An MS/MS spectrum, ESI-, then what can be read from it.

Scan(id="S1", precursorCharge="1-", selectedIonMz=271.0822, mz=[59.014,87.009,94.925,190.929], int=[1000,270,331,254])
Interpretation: The ion is C12H15O7-. tR 0.7 min. CE 30.
Peaks: 87.009: C3H3O3- | 59.014: C2H3O2-

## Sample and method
Species: Caenorhabditis elegans
Acquired on: Thermo Orbitrap ID-X Tribrid
Study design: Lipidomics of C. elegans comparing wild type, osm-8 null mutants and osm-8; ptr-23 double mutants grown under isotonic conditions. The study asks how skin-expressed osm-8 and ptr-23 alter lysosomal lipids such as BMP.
Time: day 1 adult
Medium: NGM plates with OP50, 51 mM NaCl
Method: negative mode lipidomics, C18
Genotype: wild type
Material: whole worms (day 1 adults)
Dataset: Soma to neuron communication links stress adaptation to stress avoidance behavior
